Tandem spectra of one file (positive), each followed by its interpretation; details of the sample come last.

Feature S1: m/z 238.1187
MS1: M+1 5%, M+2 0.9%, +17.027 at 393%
238.119; 29 <precursor>
195.113; 100 <C10H15N2O2+ (HNCO lost)>
167.118; 7 <C9H15N2O+ (C2HNO2 lost)>
125.071; 9 <C6H9N2O+ (C5H7NO2 lost)>
98.061; 9 <C5H8NO+ (C6H8N2O2 lost)>
70.066; 40 <C4H8N+ (C7H8N2O3 lost)>
Assignment: Ion formula C11H16N3O3+; adduct and structure open. RT 319 s.

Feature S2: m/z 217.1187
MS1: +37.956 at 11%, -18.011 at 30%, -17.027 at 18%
200.091; 4 <C9H14NO4+ (NH3 lost)>
147.077; 31 <C5H11N2O3+ (C4H6O lost)>
130.050; 100 <C5H8NO3+ (C4H9NO lost)>
129.066; 28 <C5H9N2O2+ (C4H8O2 lost)>
116.071; 5
114.038; 3
101.072; 4 <C4H9N2O+ (C5H8O3 lost)>
88.076; 10 <C4H10NO+ (C5H7NO3 lost)>
84.045; 56 <C4H6NO+ (C5H11NO3 lost)>
83.061; 10 <C4H7N2+ (C5H10O4 lost)>
72.082; 27
71.985; 3
70.066; 9
55.055; 4
Assignment: Level 2: C9H16N2O4 | [M+H]+ | C(CC(NC(=O)CCC)C(=O)O)C(N)=O Regioisomers cannot be ruled out by MS2. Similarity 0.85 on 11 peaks. RT 320 s.

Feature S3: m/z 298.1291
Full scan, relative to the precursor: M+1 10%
298.130; 13 <precursor>
280.118; 100 <C14H18NO5+ (H2O lost)>
262.108; 38 <C14H16NO4+ (2 H2O lost)>
252.124; 8 <C13H18NO4+ (CH2O2 lost)>
234.113; 32 <C13H16NO3+ (CH2O2 + H2O lost)>
216.102; 4 <C13H14NO2+ (CH6O4 lost)>
166.087; 4 <C9H12NO2+ (C5H8O4 lost)>
132.081; 6 <C9H10N+ (C5H10O6 lost)>
130.066; 6 <C9H8N+ (C5H12O6 lost)>
120.081; 14 <C8H10N+ (C6H10O6 lost)>
105.070; 8 <C8H9+ (C6H11NO6 lost)>
103.055; 8 <C8H7+ (C6H13NO6 lost)>
91.055; 10 <C7H7+>
87.032; 9
Assignment: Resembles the [M+H]+ spectrum of a known compound (O=CC(NC(Cc1ccccc1)C(=O)O)C(O)C(O)C(O)CO, m/z 328.1391); the precursor differs by -CH2O. Likely C14H19NO6, observed as [M+H]+. The scaffold is a hypothesis. RT 325 s.

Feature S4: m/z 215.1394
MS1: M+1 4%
215.139; 25 <precursor>
116.071; 100 <C5H10NO2+ (C5H9NO lost)>
72.082; 55 <C4H10N+ valine immonium>
70.066; 29 <C4H8N+ pyrrolinium (proline/pyrrolidine immonium)>
55.055; 10 <C4H7+ (C6H12N2O3 lost)>
Assignment: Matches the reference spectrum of Valylproline. Formula C10H18N2O3, ion [M+H]+, structure CC(C)C(N)C(=O)N1CCCC1C(=O)O. Stereochemistry is not determined. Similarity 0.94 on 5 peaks. RT 328 s.

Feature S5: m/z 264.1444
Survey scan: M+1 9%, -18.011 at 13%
264.147; 10 <precursor>
246.134; 100 <C11H20NO5+ (H2O lost)>
228.123; 37 <C11H18NO4+ (2 H2O lost)>
218.139; 19 <C10H20NO4+ (CH2O2 lost)>
200.128; 43 <C10H18NO3+ (CH2O2 + H2O lost)>
182.118; 7 <C10H16NO2+ (CH6O4 lost)>
132.102; 4 <C6H14NO2+ (C5H8O4 lost)>
131.058; 5
98.097; 2 <C6H12N+ (C5H10O6 lost)>
88.040; 3 <C3H6NO2+ (C8H16O4 lost)>
87.032; 13
86.097; 9 <C5H12N+ (C6H10O6 lost)>
59.038; 3
Assignment: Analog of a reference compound (CC(C)CC(NC(C=O)C(O)C(O)C(O)CO)C(=O)O); mass difference -30.0106, -CH2O. Formula C11H21NO6, [M+H]+. The formula is firmer than the structure. RT 329 s.

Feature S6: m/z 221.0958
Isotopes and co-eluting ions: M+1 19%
173.092; 20 <C7H13N2O3+ (CH4S lost)>
150.058; 15 <C5H12NO2S+ (C3H5NO lost)>
104.053; 100 <C4H10NS+ (C4H7NO3 lost)>
98.017; 2
89.110; 3
85.103; 3
84.899; 2
77.942; 2
77.888; 3
74.061; 3
61.012; 32 <C2H5S+ (C6H12N2O3 lost)>
56.050; 30 <C3H6N+ (C5H11NO3S lost)>
Assignment: Likely formula C8H16N2O3S ([M+H]+, ion C8H17N2O3S+). RT 330 s.
Candidates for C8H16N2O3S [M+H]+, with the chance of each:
  H-Met-Ala-OH, CSCCC(N)C(=O)NC(C)C(=O)O (43%)
  Alanyl-methionine, CSCCC(NC(=O)C(C)N)C(=O)O (21%)
  something else (36%)

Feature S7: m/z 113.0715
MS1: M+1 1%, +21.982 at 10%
113.071; 64 <precursor>
96.009; 3
95.061; 100 <C5H7N2+ (H2O lost)>
70.030; 6 <C3H4NO+ (C2H5N lost)>
68.050; 10 <C4H6N+ (CH3NO lost)>
Assignment: Likely formula C5H8N2O ([M+H]+, ion C5H9N2O+). Likely class: Azoles. RT 330 s.

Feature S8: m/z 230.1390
230.138; 100 <precursor>
212.128; 16 <C11H18NO3+ (H2O lost)>
202.144; 25 <C10H20NO3+ (CO lost)>
184.133; 66 <C10H18NO2+ (CH2O2 lost)>
166.123; 13 <C10H16NO+ (CH2O2 + H2O lost)>
117.074; 32
116.071; 47 <C5H10NO2+ (C6H10O2 lost)>
115.063; 48
99.045; 12 <C5H7O2+ (C6H13NO2 lost)>
97.053; 21
87.100; 21
86.097; 44 <C5H12N+ (C6H8O4 lost)>
81.034; 15 <C5H5O+ (C6H15NO3 lost)>
70.066; 29 <C4H8N+ (C7H12O4 lost)>
Assignment: Ion formula C11H20NO4+; adduct and structure open. RT 333 s.

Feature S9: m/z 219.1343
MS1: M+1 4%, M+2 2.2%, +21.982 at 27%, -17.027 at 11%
219.134; 29 <precursor>
216.807; 2
201.125; 11 <C9H17N2O3+ (H2O lost)>
173.129; 30 <C8H17N2O2+ (CH2O2 lost)>
132.102; 51 <C6H14NO2+ (C3H5NO2 lost)>
93.011; 2
89.060; 2
88.889; 2
86.097; 100 <C5H12N+ (C4H7NO4 lost)>
84.895; 3
81.078; 2
72.082; 17 <C4H10N+ (C5H9NO4 lost)>
69.071; 3 <C5H9+ (C4H10N2O4 lost)>
60.045; 47 <C2H6NO+ (C7H13NO3 lost)>
Assignment: C9H18N2O4, seen as [M+H]+. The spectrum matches Serylleucine, CC(C)CC(NC(=O)C(N)CO)C(=O)O (MSI level 2). Could also be Ser-Ile (CCC(C)C(NC(=O)C(N)CO)C(=O)O). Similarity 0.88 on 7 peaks. RT 334 s.

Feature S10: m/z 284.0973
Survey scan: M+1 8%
249.061; 96 <C9H13O8+ (H2O + NH3 lost)>
231.050; 37 <C9H11O7+ (2 H2O + NH3 lost)>
213.039; 10 <C9H9O6+ (H9NO3 lost)>
203.055; 4 <C8H11O6+ (CH7NO3 lost)>
189.075; 6
189.040; 16 <C7H9O6+ (C2H9NO3 lost)>
171.029; 100 <C7H7O5+ (C2H11NO4 lost)>
161.045; 5 <C6H9O5+ (C3H9NO4 lost)>
117.055; 54 <C5H9O3+ (C4H9NO6 lost)>
75.045; 4 <C3H7O2+>
70.066; 5
68.998; 18 <C3HO2+>
57.034; 18 <C3H5O+>
Assignment: Likely formula C9H14O9 ([M+NH4]+, ion C9H18NO9+). RT 337 s.

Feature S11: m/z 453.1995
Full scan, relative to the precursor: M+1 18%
227.103; 100 <C10H15N2O4+>
209.092; 19 <C10H13N2O3+>
181.097; 5 <C9H13N2O2+>
125.071; 2
116.071; 12 <C5H10NO2+>
84.045; 21 <C4H6NO+>
70.066; 28 <C4H8N+>
Assignment: Ion formula C20H29N4O8+; adduct and structure open. RT 345 s.

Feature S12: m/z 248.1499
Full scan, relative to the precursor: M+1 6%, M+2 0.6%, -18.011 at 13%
248.150; 21 <precursor>
230.139; 100 <C11H20NO4+ (H2O lost)>
230.085; 4
212.129; 9 <C11H18NO3+ (2 H2O lost)>
202.144; 21 <C10H20NO3+ (CH2O2 lost)>
184.134; 30 <C10H18NO2+ (CH2O2 + H2O lost)>
166.123; 4 <C10H16NO+ (CH6O4 lost)>
115.063; 14
99.045; 8 <C5H7O2+ (C6H15NO3 lost)>
97.053; 5
86.097; 7 <C5H12N+ (C6H10O5 lost)>
81.034; 14 <C5H5O+ (C6H17NO4 lost)>
70.066; 6 <C4H8N+ (C7H14O5 lost)>
69.034; 7 <C4H5O+ (C7H17NO4 lost)>
Assignment: Ion formula C11H22NO5+; adduct and structure open. RT 351 s.

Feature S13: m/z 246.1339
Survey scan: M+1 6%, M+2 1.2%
246.134; 88 <precursor>
228.123; 71 <C11H18NO4+ (H2O lost)>
218.139; 24 <C10H20NO4+ (CO lost)>
210.112; 4 <C11H16NO3+ (2 H2O lost)>
200.128; 100 <C10H18NO3+ (CH2O2 lost)>
190.070; 4 <C7H12NO5+ (C4H8 lost)>
182.118; 17 <C10H16NO2+ (CH2O2 + H2O lost)>
164.108; 4 <C10H14NO+ (CH6O4 lost)>
131.058; 16
87.032; 21
86.097; 19 <C5H12N+ (C6H8O5 lost)>
69.071; 4 <C5H9+ (C6H11NO5 lost)>
59.037; 6
58.030; 4 <C2H4NO+ (C9H16O4 lost)>
Assignment: Ion formula C11H20NO5+; adduct and structure open. RT 355 s.

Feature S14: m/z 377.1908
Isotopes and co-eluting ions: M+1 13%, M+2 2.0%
377.193; 100 <precursor>
359.181; 43 <C16H27N2O7+ (H2O lost)>
341.171; 83 <C16H25N2O6+ (2 H2O lost)>
323.160; 6 <C16H23N2O5+ (3 H2O lost)>
293.150; 60 <C15H21N2O4+ (CH8O4 lost)>
216.123; 29 <C10H18NO4+ (C6H11NO4 lost)>
215.139; 14 <C10H19N2O3+ (C6H10O5 lost)>
198.113; 5 <C10H16NO3+ (C6H13NO5 lost)>
150.092; 5 <C9H12NO+>
116.071; 12 <C5H10NO2+>
84.082; 9 <C5H10N+>
72.082; 10 <C4H10N+>
70.066; 10 <C4H8N+>
55.055; 6 <C4H7+>
Assignment: Likely formula C16H28N2O8 ([M+H]+, ion C16H29N2O8+). RT 360 s.
Candidates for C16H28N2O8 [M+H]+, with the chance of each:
  CC(C)C(NCC(=O)C(O)C(O)C(O)CO)C(=O)N1CCCC1C(=O)O (in silico) (9%)
  CC(C)C(NCC1(O)OC(CO)C(O)C1O)C(=O)N1CCCC1C(=O)O (in silico) (5%)
  something else (86%)

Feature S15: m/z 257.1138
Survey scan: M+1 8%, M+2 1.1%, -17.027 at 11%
257.113; 100 <precursor>
240.087; 14 <C11H14NO5+ (NH3 lost)>
149.024; 1 <C8H5O3+ (C3H12N2O2 lost)>
125.071; 21 <C6H9N2O+ (C5H8O4 lost)>
109.053; 1
108.045; 22 <C6H6NO+ (C5H11NO4 lost)>
98.061; 1
97.029; 1
96.045; 2 <C5H6NO+ (C6H11NO4 lost)>
82.066; 6 <C5H8N+ (C6H9NO5 lost)>
81.058; 2
80.050; 7 <C5H6N+ (C6H11NO5 lost)>
69.035; 1 <C4H5O+ (C7H12N2O4 lost)>
53.039; 3 <C4H5+>
Assignment: Likely formula C11H16N2O5 ([M+H]+, ion C11H17N2O5+). RT 363 s.
Candidates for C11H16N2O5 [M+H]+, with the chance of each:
  1-(beta-Ribofuranosyl)-1,4-dihydronicotinamide, NC(=O)C1=CN(C2OC(CO)C(O)C2O)C=CC1 (49%)
  something else (51%)

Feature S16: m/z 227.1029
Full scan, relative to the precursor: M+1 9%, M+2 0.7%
227.103; 61 <precursor>
209.092; 22 <C10H13N2O3+ (H2O lost)>
181.097; 23 <C9H13N2O2+ (CH2O2 lost)>
116.071; 100 <C5H10NO2+ (C5H5NO2 lost)>
84.045; 66 <C4H6NO+ (C6H9NO3 lost)>
70.066; 57 <C4H8N+ pyrrolinium (proline/pyrrolidine immonium)>
56.050; 5 <C3H6N+ (C7H9NO4 lost)>
Assignment: Neutral formula C10H14N2O4 ([M+H]+); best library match PyroGlu-Pro, SMILES O=C1CCC(C(=O)N2CCCC2C(=O)O)N1. Regioisomers cannot be ruled out by MS2. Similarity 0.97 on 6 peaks. RT 366 s.

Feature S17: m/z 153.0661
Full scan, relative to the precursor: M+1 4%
153.066; 100 <precursor>
135.056; 40 <C7H7N2O+ (H2O lost)>
111.056; 1
109.076; 9 <C6H9N2+ (CO2 lost)>
107.061; 22 <C6H7N2+ (CH2O2 lost)>
80.050; 2 <C5H6N+ (C2H3NO2 lost)>
68.050; 2 <C4H6N+ (C3H3NO2 lost)>
67.042; 1
66.035; 7 <C4H4N+ (C3H5NO2 lost)>
Assignment: Likely formula C7H8N2O2 ([M+H]+, ion C7H9N2O2+). Likely class: Azoles. RT 370 s.
Candidates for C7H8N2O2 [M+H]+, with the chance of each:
  3-(1-methylimidazol-4-yl)prop-2-enoic acid, Cn1cnc(C=CC(=O)O)c1 (12%)
  3-(2-methyl-1H-imidazol-5-yl)prop-2-enoic acid, Cc1ncc(C=CC(=O)O)[nH]1 (5%)
  something else (83%)

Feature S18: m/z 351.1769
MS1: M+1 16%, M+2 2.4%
351.175; 54 <precursor>
333.166; 67 <C14H25N2O7+ (H2O lost)>
315.155; 72 <C14H23N2O6+ (2 H2O lost)>
297.144; 27 <C14H21N2O5+ (3 H2O lost)>
267.134; 100 <C13H19N2O4+ (CH8O4 lost)>
230.139; 8 <C11H20NO4+ (C3H7NO4 lost)>
189.123; 16 <C8H17N2O3+ (C6H10O5 lost)>
164.107; 8 <C10H14NO+ (C4H13NO7 lost)>
154.050; 11 <C7H8NO3+ (C7H19NO5 lost)>
96.045; 9 <C5H6NO+>
86.097; 22 <C5H12N+>
81.034; 5 <C5H5O+>
69.071; 8 <C5H9+>
69.034; 7 <C4H5O+>
Assignment: Likely formula C14H26N2O8 ([M+H]+, ion C14H27N2O8+). RT 370 s.
Candidates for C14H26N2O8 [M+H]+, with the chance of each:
  CC(C)CC(NC(=O)CNCC(=O)C(O)C(O)C(O)CO)C(=O)O (in silico) (9%)
  CC(C)CC(NC(=O)CNC(C=O)C(O)C(O)C(O)CO)C(=O)O (in silico) (8%)
  something else (83%)

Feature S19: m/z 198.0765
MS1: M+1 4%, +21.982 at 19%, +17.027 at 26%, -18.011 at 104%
198.076; 100 <precursor>
184.061; 3 <C8H10NO4+ (CH2 lost)>
180.066; 6 <C9H10NO3+ (H2O lost)>
170.081; 5 <C8H12NO3+ (CO lost)>
166.050; 2 <C8H8NO3+ (CH4O lost)>
152.070; 3 <C8H10NO2+ (CH2O2 lost)>
148.039; 3 <C8H6NO2+ (CH6O2 lost)>
122.060; 1 <C7H8NO+ (C2H4O3 lost)>
107.876; 1
104.050; 2 <C7H6N+ (C2H6O4 lost)>
94.065; 2 <C6H8N+ (C3H4O4 lost)>
92.050; 3 <C6H6N+ (C3H6O4 lost)>
81.889; 1
65.039; 3 <C5H5+ (C4H7NO4 lost)>
Assignment: Likely formula C9H11NO4 ([M+H]+, ion C9H12NO4+). RT 373 s.
Candidates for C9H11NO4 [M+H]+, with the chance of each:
  COC(=O)c1c(CO)cnc(C)c1O (6%)
  methyl 2,6-bis(hydroxymethyl)pyridine-4-carboxylate, COC(=O)c1cc(CO)nc(CO)c1 (4%)
  something else (90%)

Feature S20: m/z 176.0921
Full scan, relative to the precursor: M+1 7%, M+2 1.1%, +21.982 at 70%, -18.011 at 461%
176.092; 17 <precursor>
158.081; 6 <C7H12NO3+ (H2O lost)>
134.081; 24 <C5H12NO3+ (C2H2O lost)>
130.123; 67
130.087; 100 <C6H12NO2+ (CH2O2 lost)>
130.065; 92
112.076; 3
103.055; 7
88.076; 25 <C4H10NO+ (C3H4O3 lost)>
85.065; 5 <C5H9O+ (C2H5NO3 lost)>
74.061; 6 <C3H8NO+ (C4H6O3 lost)>
71.050; 38 <C4H7O+ (C3H7NO3 lost)>
70.066; 43 <C4H8N+ (C3H6O4 lost)>
56.050; 3
Assignment: Likely formula C7H13NO4 ([M+H]+, ion C7H14NO4+). RT 378 s.

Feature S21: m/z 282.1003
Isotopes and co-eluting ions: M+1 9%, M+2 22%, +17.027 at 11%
282.100; 16 <precursor>
264.090; 78 <C10H18NO5S+ (H2O lost)>
246.080; 100 <C10H16NO4S+ (2 H2O lost)>
218.085; 13 <C9H16NO3S+ (CH2O2 + H2O lost)>
200.074; 12 <C9H14NO2S+ (CH6O4 lost)>
190.071; 8 <C7H12NO5+ (C3H8OS lost)>
182.063; 10 <C9H12NOS+ (CH8O5 lost)>
150.058; 9 <C5H12NO2S+ (C5H8O4 lost)>
133.032; 15 <C5H9O2S+ (C5H11NO4 lost)>
104.053; 7 <C4H10NS+ (C6H10O6 lost)>
87.032; 8
87.027; 6 <C4H7S+ (C6H13NO6 lost)>
81.034; 11 <C5H5O+>
61.012; 22 <C2H5S+>
Assignment: Likely formula C10H19NO6S ([M+H]+, ion C10H20NO6S+). Likely class: Carboxylic acids and derivatives. RT 380 s.
Candidates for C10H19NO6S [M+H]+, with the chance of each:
  CSCCC(NC(=O)C(O)CC(O)CO)C(=O)O (in silico) (6%)
  CSCCC(NCC(=O)C(O)C(O)CO)C(=O)O (5%)
  something else (89%)

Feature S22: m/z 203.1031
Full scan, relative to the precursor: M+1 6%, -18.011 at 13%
203.103; 13 <precursor>
186.077; 9 <C8H12NO4+ (NH3 lost)>
185.092; 12 <C8H13N2O3+ (H2O lost)>
147.076; 23 <C5H11N2O3+ (C3H4O lost)>
138.087; 4
130.050; 100 <C5H8NO3+ (C3H7NO lost)>
129.066; 15 <C5H9N2O2+ (C3H6O2 lost)>
126.056; 8 <C6H8NO2+ (C2H7NO2 lost)>
114.055; 45 <C5H8NO2+ (C3H7NO2 lost)>
90.056; 10 <C3H8NO2+ (C5H7NO2 lost)>
84.045; 59 <C4H6NO+ (C4H9NO3 lost)>
83.061; 4
74.061; 7 <C3H8NO+ (C5H7NO3 lost)>
72.045; 14 <C3H6NO+ (C5H9NO3 lost)>
Assignment: Ion formula C8H15N2O4+; adduct and structure open. Likely class: Carboxylic acids and derivatives. RT 402 s.

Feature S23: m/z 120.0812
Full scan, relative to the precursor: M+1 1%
120.081; 100 <precursor>
105.045; 1
103.055; 35 <C8H7+ (NH3 lost)>
95.050; 3
93.071; 7 <C7H9+ (HCN lost)>
91.055; 5 <C7H7+ (CH3N lost)>
77.039; 2 <C6H5+ (C2H5N lost)>
74.061; 1
53.039; 1
Assignment: Ion formula C8H10N+; adduct and structure open. RT 407 s.

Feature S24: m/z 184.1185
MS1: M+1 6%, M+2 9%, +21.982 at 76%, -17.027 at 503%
167.092; 100 <C6H15O5+ (NH3 lost)>
149.081; 15 <C6H13O4+ (H2O + NH3 lost)>
138.102; 14
138.055; 5
131.070; 17 <C6H11O3+ (2 H2O + NH3 lost)>
119.071; 16 <C5H11O3+ (CH7NO2 lost)>
101.061; 5 <C5H9O2+ (CH9NO3 lost)>
93.055; 31 <C3H9O3+ (C3H9NO2 lost)>
87.045; 3
81.909; 2
75.090; 3
75.085; 2
75.045; 47 <C3H7O2+ (C3H11NO3 lost)>
57.034; 46 <C3H5O+ (C3H13NO4 lost)>
Assignment: Likely formula C6H14O5 ([M+NH4]+, ion C6H18NO5+). RT 409 s.
Candidates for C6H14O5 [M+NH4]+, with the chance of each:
  Diglycerol, OCC(O)COCC(O)CO (48%)
  something else (52%)

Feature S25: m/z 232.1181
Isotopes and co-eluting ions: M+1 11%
232.118; 90 <precursor>
214.107; 73 <C10H16NO4+ (H2O lost)>
204.123; 28 <C9H18NO4+ (CO lost)>
196.097; 6 <C10H14NO3+ (2 H2O lost)>
186.113; 100 <C9H16NO3+ (CH2O2 lost)>
168.102; 19 <C9H14NO2+ (CH2O2 + H2O lost)>
131.058; 12
118.087; 4 <C5H12NO2+ (C5H6O3 lost)>
87.032; 20
84.081; 9 <C5H10N+ (C5H8O5 lost)>
72.082; 23 <C4H10N+ (C6H8O5 lost)>
59.037; 5
58.030; 5 <C2H4NO+ (C8H14O4 lost)>
55.055; 7 <C4H7+ (C6H11NO5 lost)>
Assignment: Ion formula C10H18NO5+; adduct and structure open. RT 422 s.
Candidates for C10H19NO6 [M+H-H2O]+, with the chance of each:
  CC(C)C(NCC(=O)C(O)C(O)CO)C(=O)O (34%)
  CC(C)C(NCC1(O)OCC(O)C1O)C(=O)O (in silico) (3%)
  something else (63%)

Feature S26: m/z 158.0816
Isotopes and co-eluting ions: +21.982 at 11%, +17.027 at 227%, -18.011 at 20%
158.081; 41 <precursor>
140.071; 8 <C7H10NO2+ (H2O lost)>
130.097; 6
116.071; 54 <C5H10NO2+ (C2H2O lost)>
114.067; 14
112.076; 100 <C6H10NO+ (CH2O2 lost)>
98.061; 22 <C5H8NO+ (C2H4O2 lost)>
94.066; 6 <C6H8N+ (CH2O2 + H2O lost)>
88.076; 22 <C4H10NO+ (C3H2O2 lost)>
84.082; 7 <C5H10N+ (C2H2O3 lost)>
71.050; 13 <C4H7O+ (C3H5NO2 lost)>
70.066; 25 <C4H8N+ (C3H4O3 lost)>
68.050; 29 <C4H6N+ (C3H6O3 lost)>
60.045; 3
Assignment: Ion formula C7H12NO3+; adduct and structure open. RT 435 s.

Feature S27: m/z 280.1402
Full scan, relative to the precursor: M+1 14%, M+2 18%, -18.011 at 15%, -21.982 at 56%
280.139; 31 <precursor>
262.129; 100 <C11H20NO6+ (H2O lost)>
244.118; 25 <C11H18NO5+ (2 H2O lost)>
234.134; 13 <C10H20NO5+ (CH2O2 lost)>
216.123; 26 <C10H18NO4+ (CH2O2 + H2O lost)>
118.087; 7 <C5H12NO2+ (C6H10O5 lost)>
112.040; 4
84.081; 7 <C5H10N+ (C6H12O7 lost)>
72.082; 11 <C4H10N+>
69.034; 3
55.055; 4 <C4H7+>
Assignment: Likely formula C11H21NO7 ([M+H]+, ion C11H22NO7+). Likely class: Carboxylic acids and derivatives. RT 435 s.
Candidates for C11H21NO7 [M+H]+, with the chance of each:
  CC(C)C(NCC(=O)C(O)C(O)C(O)CO)C(=O)O (10%)
  N-(1-Deoxy-1-fructosyl)valine, CC(C)C(NCC1(O)OC(CO)C(O)C1O)C(=O)O (8%)
  N-(1-deoxy-fructopyranos-1-yl)-valine betaine, CC(C)C(NCC1(O)OCC(O)C(O)C1O)C(=O)O (8%)
  something else (74%)

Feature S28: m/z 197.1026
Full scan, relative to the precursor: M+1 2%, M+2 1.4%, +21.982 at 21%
147.065; 13 <C6H11O4+ (CH6O2 lost)>
143.071; 13 <C7H11O3+ (3 H2O lost)>
129.055; 35 <C6H9O3+ (CH8O3 lost)>
125.060; 10 <C7H9O2+ (H8O4 lost)>
111.045; 41 <C6H7O2+ (CH10O4 lost)>
87.045; 16 <C4H7O2+ (C3H10O4 lost)>
85.029; 17 <C4H5O2+ (C3H12O4 lost)>
83.050; 28 <C5H7O+ (C2H10O5 lost)>
81.034; 37 <C5H5O+ (C2H12O5 lost)>
75.045; 14 <C3H7O2+ (C4H10O4 lost)>
69.034; 100 <C4H5O+ (C3H12O5 lost)>
61.029; 5 <C2H5O2+ (C5H12O4 lost)>
55.055; 5 <C4H7+ (C3H10O6 lost)>
55.019; 9 <C3H3O+ (C4H14O5 lost)>
Assignment: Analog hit: Mannitol | OCC(O)C(O)C(O)C(O)CO | [M+H]+ | delta +14.0157 | +CH2. Likely C7H16O6, observed as [M+H]+. The scaffold is a hypothesis. RT 440 s.

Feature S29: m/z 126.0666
126.066; 100 <precursor>
109.040; 16 <C5H5N2O+ (NH3 lost)>
95.025; 5 <C4H3N2O+ (CH5N lost)>
89.057; 1
85.051; 1
83.061; 1 <C4H7N2+ (HNCO lost)>
69.046; 2 <C3H5N2+ (C2H3NO lost)>
66.035; 1 <C4H4N+ (CH4N2O lost)>
Assignment: Ion formula C5H8N3O+; adduct and structure open. RT 449 s.

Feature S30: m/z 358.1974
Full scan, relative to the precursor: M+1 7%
358.197; 3 <precursor>
227.103; 100 <C10H15N2O4+ (C6H13NO2 lost)>
209.092; 4 <C10H13N2O3+ (C6H15NO3 lost)>
181.098; 3
132.102; 67 <C6H14NO2+>
116.071; 18 <C5H10NO2+>
86.097; 29 <C5H12N+>
84.045; 19 <C4H6NO+>
70.066; 20 <C4H8N+>
Assignment: Likely formula C16H27N3O6 ([M+H]+, ion C16H28N3O6+). RT 454 s.

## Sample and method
Sample origin: Homo sapiens
Mass spectrometer: Thermo Q Exactive HF hybrid Orbitrap
Material: feces
Time: infancy
Clinical group: peanut allergic
This injection: chromatography: HILIC; SeQuant ZIC-pHILIC (150 x 2.1 mm,5um); allergic infant: Allergic infant
Study: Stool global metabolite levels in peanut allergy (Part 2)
